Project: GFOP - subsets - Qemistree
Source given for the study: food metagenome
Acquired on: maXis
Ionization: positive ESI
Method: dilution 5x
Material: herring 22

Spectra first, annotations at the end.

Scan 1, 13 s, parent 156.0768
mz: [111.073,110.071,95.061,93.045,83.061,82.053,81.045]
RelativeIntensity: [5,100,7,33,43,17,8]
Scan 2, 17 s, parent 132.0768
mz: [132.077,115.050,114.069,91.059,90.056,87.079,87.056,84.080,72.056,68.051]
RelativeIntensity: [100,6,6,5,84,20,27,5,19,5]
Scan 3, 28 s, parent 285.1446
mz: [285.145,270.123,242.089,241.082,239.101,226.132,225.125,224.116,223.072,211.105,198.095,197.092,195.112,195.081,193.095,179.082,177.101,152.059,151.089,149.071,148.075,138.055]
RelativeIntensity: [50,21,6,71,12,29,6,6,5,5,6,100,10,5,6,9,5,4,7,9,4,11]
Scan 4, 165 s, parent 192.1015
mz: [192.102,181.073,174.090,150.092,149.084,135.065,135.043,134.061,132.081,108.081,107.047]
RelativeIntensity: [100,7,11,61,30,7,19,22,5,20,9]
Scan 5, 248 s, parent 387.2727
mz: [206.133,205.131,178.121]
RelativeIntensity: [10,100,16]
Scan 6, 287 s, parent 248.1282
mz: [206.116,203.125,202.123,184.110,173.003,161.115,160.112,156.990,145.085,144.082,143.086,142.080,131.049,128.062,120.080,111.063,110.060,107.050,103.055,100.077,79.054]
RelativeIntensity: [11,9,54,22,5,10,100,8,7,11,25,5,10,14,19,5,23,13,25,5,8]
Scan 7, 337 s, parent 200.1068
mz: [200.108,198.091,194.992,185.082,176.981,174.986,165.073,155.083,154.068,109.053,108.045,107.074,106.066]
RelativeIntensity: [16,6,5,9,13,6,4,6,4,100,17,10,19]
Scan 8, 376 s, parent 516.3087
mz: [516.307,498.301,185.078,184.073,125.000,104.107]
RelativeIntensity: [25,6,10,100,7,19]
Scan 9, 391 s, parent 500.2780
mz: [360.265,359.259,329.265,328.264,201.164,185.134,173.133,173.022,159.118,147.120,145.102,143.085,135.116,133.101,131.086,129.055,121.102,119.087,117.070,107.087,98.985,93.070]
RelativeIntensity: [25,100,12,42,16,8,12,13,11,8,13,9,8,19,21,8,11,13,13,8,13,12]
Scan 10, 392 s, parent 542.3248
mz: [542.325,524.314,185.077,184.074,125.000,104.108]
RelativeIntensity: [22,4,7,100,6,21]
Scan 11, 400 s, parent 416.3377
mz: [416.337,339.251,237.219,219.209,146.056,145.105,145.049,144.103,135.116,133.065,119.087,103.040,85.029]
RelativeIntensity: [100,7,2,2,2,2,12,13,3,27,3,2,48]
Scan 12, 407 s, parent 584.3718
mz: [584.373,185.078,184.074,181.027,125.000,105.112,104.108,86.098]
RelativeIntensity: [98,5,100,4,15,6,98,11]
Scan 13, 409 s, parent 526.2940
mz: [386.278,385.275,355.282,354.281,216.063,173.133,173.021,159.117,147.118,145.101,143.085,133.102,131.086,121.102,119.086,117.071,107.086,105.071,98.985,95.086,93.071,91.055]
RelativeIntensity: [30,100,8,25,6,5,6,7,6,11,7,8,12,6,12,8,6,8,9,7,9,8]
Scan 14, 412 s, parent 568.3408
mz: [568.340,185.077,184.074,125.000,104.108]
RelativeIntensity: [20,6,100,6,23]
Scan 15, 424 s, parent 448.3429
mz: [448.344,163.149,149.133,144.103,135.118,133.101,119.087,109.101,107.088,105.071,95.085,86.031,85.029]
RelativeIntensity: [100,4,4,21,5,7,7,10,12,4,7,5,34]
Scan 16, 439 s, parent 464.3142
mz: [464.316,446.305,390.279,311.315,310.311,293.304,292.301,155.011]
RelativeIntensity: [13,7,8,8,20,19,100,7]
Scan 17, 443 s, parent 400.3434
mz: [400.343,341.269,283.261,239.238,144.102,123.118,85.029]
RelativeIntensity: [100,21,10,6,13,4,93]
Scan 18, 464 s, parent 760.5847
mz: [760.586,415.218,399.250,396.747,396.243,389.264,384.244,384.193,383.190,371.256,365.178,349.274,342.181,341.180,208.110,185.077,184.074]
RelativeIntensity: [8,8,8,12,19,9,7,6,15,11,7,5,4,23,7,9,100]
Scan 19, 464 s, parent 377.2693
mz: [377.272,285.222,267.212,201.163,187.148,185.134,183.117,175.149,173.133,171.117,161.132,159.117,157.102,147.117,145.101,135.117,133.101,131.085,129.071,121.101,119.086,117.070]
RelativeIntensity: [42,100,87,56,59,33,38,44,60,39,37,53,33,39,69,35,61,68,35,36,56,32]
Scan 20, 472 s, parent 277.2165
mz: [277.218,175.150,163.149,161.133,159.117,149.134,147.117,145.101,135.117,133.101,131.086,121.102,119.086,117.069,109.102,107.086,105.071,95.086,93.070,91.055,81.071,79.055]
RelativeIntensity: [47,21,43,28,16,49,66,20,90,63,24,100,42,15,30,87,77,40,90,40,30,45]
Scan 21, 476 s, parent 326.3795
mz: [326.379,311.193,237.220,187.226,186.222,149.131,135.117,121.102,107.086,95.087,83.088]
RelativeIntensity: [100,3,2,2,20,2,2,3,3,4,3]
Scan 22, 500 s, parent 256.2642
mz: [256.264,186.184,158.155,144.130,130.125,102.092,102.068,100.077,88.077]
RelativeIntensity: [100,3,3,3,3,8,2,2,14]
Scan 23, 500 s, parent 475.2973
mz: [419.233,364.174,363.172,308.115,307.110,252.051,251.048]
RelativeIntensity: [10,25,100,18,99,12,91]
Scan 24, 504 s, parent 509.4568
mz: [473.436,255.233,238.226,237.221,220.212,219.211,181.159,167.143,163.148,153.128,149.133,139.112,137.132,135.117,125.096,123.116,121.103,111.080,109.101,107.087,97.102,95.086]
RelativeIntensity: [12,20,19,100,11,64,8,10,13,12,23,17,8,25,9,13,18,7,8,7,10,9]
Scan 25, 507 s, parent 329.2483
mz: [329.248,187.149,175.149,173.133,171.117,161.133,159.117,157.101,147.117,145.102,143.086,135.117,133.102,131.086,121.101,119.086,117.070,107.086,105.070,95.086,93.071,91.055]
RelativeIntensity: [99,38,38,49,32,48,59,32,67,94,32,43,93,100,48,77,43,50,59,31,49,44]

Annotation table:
1 (156.0768): Putatively histidine (C6H9N3O2, [M+H]+): NC(Cc1c[nH]cn1)C(=O)O Regioisomers cannot be ruled out by MS2.
Peak formulas, by exact mass: 81.045 C4H5N2+ from *Cc1c[nH]cn1; 83.061 C4H7N2+ from *Cc1c[nH]cn1; 93.045 C5H5N2+ (loss of CH5NO2); 95.061 C5H7N2+ (loss of CH3NO2); 110.071 C5H8N3+ histidine immonium
2 (132.0768): C4H9N3O2, seen as [M+H]+. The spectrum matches Creatine, CN(CC(=O)O)C(=N)N (MSI level 2).
Peak formulas, by exact mass: 87.056 C3H7N2O+ (loss of CH3NO); 90.056 C3H8NO2+ (loss of CH2N2); 132.077 C4H10N3O2+ (precursor)
3 (285.1446): Best structure, with high confidence: Palythene, CC=CNC1=C(OC)C(=NCC(=O)O)CC(O)(CO)C1 (C13H20N2O5, [M+H]+). Likely class: Carboxylic acids and derivatives. (p = 0.94).
Chance of each structure for C13H20N2O5 [M+H]+: Palythene, CC=CNC1=C(OC)C(=NCC(=O)O)CC(O)(CO)C1: 94%; other: 6%
Peak formulas, by exact mass: 138.055 C7H8NO2+; 149.071 C8H9N2O+; 179.082 C9H11N2O2+; 197.092 C9H13N2O3+ (loss of C4H8O2); 223.072 C10H11N2O4+ (loss of C3H10O); 225.125 C11H17N2O3+ from *N=C1CC(O)(CO)CC(NC=CC)=C1OC; 226.132 C11H18N2O3+•; 241.082 C10H13N2O5+ (loss of C3H8); 270.123 C12H18N2O5+•; 285.145 C13H21N2O5+ (precursor)
4 (192.1015): The ion is C11H14NO2+. Likely class: Pyridines and derivatives.
Peak formulas, by exact mass: 108.081 C7H10N+ (loss of C4H4O2); 132.081 C9H10N+ (loss of C2H4O2); 134.061 C8H8NO+ (loss of C3H6O); 149.084 C9H11NO+•; 150.092 C9H12NO+ (loss of C2H2O); 192.102 C11H14NO2+ (precursor)
5 (387.2727): The ion is C20H36N4NaO2+. (p = 0.98).
Peak formulas, by exact mass: 178.121 C9H17NNaO+; 205.131 C10H18N2NaO+
6 (248.1282): C14H18NO3+; most likely C14H17NO3 as [M+H]+. No structure assigned. Likely class: Carboxylic acids and derivatives. (p = 0.95).
Chance of each structure for C14H17NO3 [M+H]+: 2-(4-oxopent-2-en-2-ylamino)-3-phenylpropanoic acid, CC(=O)C=C(C)NC(Cc1ccccc1)C(=O)O: 44%; other: 56%
Peak formulas, by exact mass: 79.054 C6H7+; 103.055 C8H7+; 107.050 C7H7O+; 110.060 C6H8NO+; 120.080 C8H10N+; 128.062 C10H8+•; 131.049 C9H7O+; 143.086 C11H11+; 144.082 C10H10N+; 160.112 C11H14N+ (loss of C3H4O3); 202.123 C13H16NO+ (loss of CH2O2)
7 (200.1068): C13H14NO+; most likely C13H13NO as [M+H]+. No structure assigned. Likely class: Benzene and substituted derivatives. (p = 0.96).
Peak formulas, by exact mass: 106.066 C7H8N+ (loss of C6H6O); 107.074 C7H9N+•; 108.045 C6H6NO+ (loss of C7H8); 109.053 C6H7NO+•; 200.108 C13H14NO+ (precursor)
8 (516.3087): Level 3: LPC 18:4 | C26H46NO7P | [M+H]+.
Peak formulas, by exact mass: 104.107 C5H14NO+; 125.000 C2H6O4P+; 184.073 C5H15NO4P+; 498.301 C26H45NO6P+ (loss of H2O); 516.307 C26H47NO7P+ (precursor)
9 (500.2780): Lipid: LPE 20:5 (C25H42NO7P, [M+H]+). Double-bond position and branching are not determined.
Peak formulas, by exact mass: 93.070 C7H9+; 98.985 H4O4P+; 107.087 C8H11+; 117.070 C9H9+; 119.087 C9H11+; 121.102 C9H13+; 129.055 C6H9O3+; 131.086 C10H11+; 133.101 C10H13+; 145.102 C11H13+; 159.118 C12H15+; 173.022 C3H10O6P+; 173.133 C13H17+; 201.164 C15H21+; 328.264 C22H34NO+; 359.259 C23H35O3+
10 (542.3248): Fragments are those of a lysophosphatidylcholine. Mass fits LPC 20:5, C28H48NO7P, as [M+H]+.
Peak formulas, by exact mass: 104.108 C5H14NO+; 125.000 C2H6O4P+; 184.074 C5H15NO4P+; 524.314 C28H47NO6P+ (loss of H2O); 542.325 C28H49NO7P+ (precursor)
11 (416.3377): Lipid: CAR 16:0;O (C23H45NO5, [M+H]+).
Peak formulas, by exact mass: 85.029 C4H5O2+; 103.040 C4H7O3+; 119.087 C9H11+; 133.065 C9H9O+; 144.103 C7H14NO2+; 416.337 C23H46NO5+ (precursor)
12 (584.3718): LPC 23:5, C31H54NO7P, [M+H]+; lysophosphatidylcholine by its class-specific fragments.
Peak formulas, by exact mass: 86.098 C5H12N+; 104.108 C5H14NO+; 125.000 C2H6O4P+; 181.027 C5H10O5P+; 184.074 C5H15NO4P+; 584.373 C31H55NO7P+ (precursor)
13 (526.2940): Lipid: LPE 22:6 (C27H44NO7P, [M+H]+).
Peak formulas, by exact mass: 91.055 C7H7+; 93.071 C7H9+; 95.086 C7H11+; 98.985 H4O4P+; 105.071 C8H9+; 107.086 C8H11+; 117.071 C9H9+; 119.086 C9H11+; 121.102 C9H13+; 131.086 C10H11+; 133.102 C10H13+; 145.101 C11H13+; 147.118 C11H15+; 159.117 C12H15+; 173.021 C3H10O6P+; 173.133 C13H17+; 216.063 C5H15NO6P+; 354.281 C24H36NO+; 385.275 C25H37O3+
14 (568.3408): Level 3: LPC 22:6 | C30H50NO7P | [M+H]+.
Peak formulas, by exact mass: 104.108 C5H14NO+; 125.000 C2H6O4P+; 184.074 C5H15NO4P+; 568.340 C30H51NO7P+ (precursor)
15 (448.3429): The ion is C27H46NO4+. Likely class: Fatty Acyls. (p = 0.99).
Peak formulas, by exact mass: 85.029 C4H5O2+; 95.085 C7H11+; 109.101 C8H13+; 119.087 C9H11+; 133.101 C10H13+; 135.118 C10H15+; 144.103 C7H14NO2+; 149.133 C11H17+; 163.149 C12H19+; 448.344 C27H46NO4+ (precursor)
16 (464.3142): C23H47NO6P+; most likely C23H46NO6P as [M+H]+. No structure assigned. Likely class: Glycerophospholipids.
Chance of each structure for C23H46NO6P [M+H]+: CCCCCC=CCC=CCCCCCCCCNCCOP(=O)(O)OCC(O)CO (in silico): 14%; other: 86%
Peak formulas, by exact mass: 155.011 C3H8O5P+; 292.301 C20H38N+; 310.311 C20H40NO+; 390.279 C20H41NO4P+ (loss of C3H6O2); 446.305 C23H45NO5P+ (loss of H2O); 464.316 C23H47NO6P+ (precursor)
17 (400.3434): acylcarnitine; CAR 16:0; C23H45NO4; [M+H]+.
Peak formulas, by exact mass: 85.029 C4H5O2+; 144.102 C7H14NO2+; 239.238 C16H31O+; 341.269 C20H37O4+ (loss of C3H9N); 400.343 C23H46NO4+ (precursor)
18 (760.5847): Level 3: PC 34:1 | C42H82NO8P | [M+H]+. Sum composition; the individual chains are not resolved.
Peak formulas, by exact mass: 184.074 C5H15NO4P+; 208.110 C8H19NO3P+; 349.274 C22H37O3+; 371.256 C17H40O6P+; 396.243 C22H37O4P+•; 760.586 C42H83NO8P+ (precursor)
19 (377.2693): The ion is C23H37O4+. (p = 0.99).
Peak formulas, by exact mass: 117.070 C9H9+; 119.086 C9H11+; 121.101 C9H13+; 129.071 C10H9+; 133.101 C10H13+; 135.117 C10H15+; 145.101 C11H13+; 147.117 C11H15+; 157.102 C12H13+; 159.117 C12H15+; 161.132 C12H17+; 171.117 C13H15+; 173.133 C13H17+; 175.149 C13H19+; 183.117 C14H15+; 185.134 C14H17+; 187.148 C14H19+; 267.212 C20H27+; 285.222 C20H29O+ (loss of C3H8O3); 377.272 C23H37O4+ (precursor)
20 (277.2165): The ion is C18H29O2+.
Peak formulas, by exact mass: 79.055 C6H7+; 81.071 C6H9+; 91.055 C7H7+; 93.070 C7H9+; 95.086 C7H11+; 105.071 C8H9+; 107.086 C8H11+; 109.102 C8H13+; 119.086 C9H11+; 121.102 C9H13+; 131.086 C10H11+; 133.101 C10H13+; 135.117 C10H15+; 145.101 C11H13+; 147.117 C11H15+; 149.134 C11H17+; 159.117 C12H15+; 161.133 C12H17+; 163.149 C12H19+; 277.218 C18H29O2+ (precursor)
21 (326.3795): The ion is C22H48N+. Likely class: Organonitrogen compounds. (p = 0.99).
Peak formulas, by exact mass: 186.222 C12H28N+; 326.379 C22H48N+ (precursor)
22 (256.2642): C16H34NO+; most likely C16H33NO as [M+H]+. No structure assigned. (p = 0.91).
Peak formulas, by exact mass: 88.077 C4H10NO+; 100.077 C5H10NO+; 102.092 C5H12NO+; 158.155 C9H20NO+ (loss of C7H14); 256.264 C16H34NO+ (precursor)
23 (475.2973): C28H44O4P+; most likely C28H43O4P as [M+H]+. No structure assigned. Likely class: Organic phosphoric acids and derivatives. (p = 0.90).
Chance of each structure for C28H43O4P [M+H]+: bis(2,4-ditert-butylphenyl) hydrogen phosphate, CC(C)(C)c1ccc(OP(=O)(O)Oc2ccc(C(C)(C)C)cc2C(C)(C)C)c(C(C)(C)C)c1: 30%; bis(2,6-ditert-butylphenyl) hydrogen phosphate, CC(C)(C)c1cccc(C(C)(C)C)c1OP(=O)(O)Oc1c(C(C)(C)C)cccc1C(C)(C)C: 7%; CC(C)(C)CC(C)(C)c1ccc(OP(=O)(O)Oc2ccc(C(C)(C)CC(C)(C)C)cc2)cc1: 4%; bis(3,5-ditert-butylphenyl) hydrogen phosphate, CC(C)(C)c1cc(OP(=O)(O)Oc2cc(C(C)(C)C)cc(C(C)(C)C)c2)cc(C(C)(C)C)c1: 3%; other: 56%
Peak formulas, by exact mass: 251.048 C12H12O4P+; 307.110 C16H20O4P+; 363.172 C20H28O4P+
24 (509.4568): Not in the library, but it fragments like *OC(CC=CCCCCCCCC(=O)O)CCCCCC with * = one 16:1 acyl chain offset by -26.0157 = -C2H2. Formula C32H60O4, [M+H]+. The formula is firmer than the structure.
Peak formulas, by exact mass: 123.116 C9H15+; 125.096 C8H13O+; 135.117 C10H15+; 137.132 C10H17+; 139.112 C9H15O+; 149.133 C11H17+; 153.128 C10H17O+; 163.148 C12H19+; 167.143 C11H19O+; 181.159 C12H21O+; 219.211 C16H27+; 237.221 C16H29O+; 255.233 C16H31O2+
25 (329.2483): The ion is C22H33O2+. Likely class: Fatty Acyls. (p = 1.00).
Peak formulas, by exact mass: 91.055 C7H7+; 93.071 C7H9+; 95.086 C7H11+; 105.070 C8H9+; 107.086 C8H11+; 117.070 C9H9+; 119.086 C9H11+; 121.101 C9H13+; 131.086 C10H11+; 133.102 C10H13+; 135.117 C10H15+; 143.086 C11H11+; 145.102 C11H13+; 147.117 C11H15+; 157.101 C12H13+; 159.117 C12H15+; 161.133 C12H17+; 171.117 C13H15+; 173.133 C13H17+; 175.149 C13H19+; 187.149 C14H19+; 329.248 C22H33O2+ (precursor)
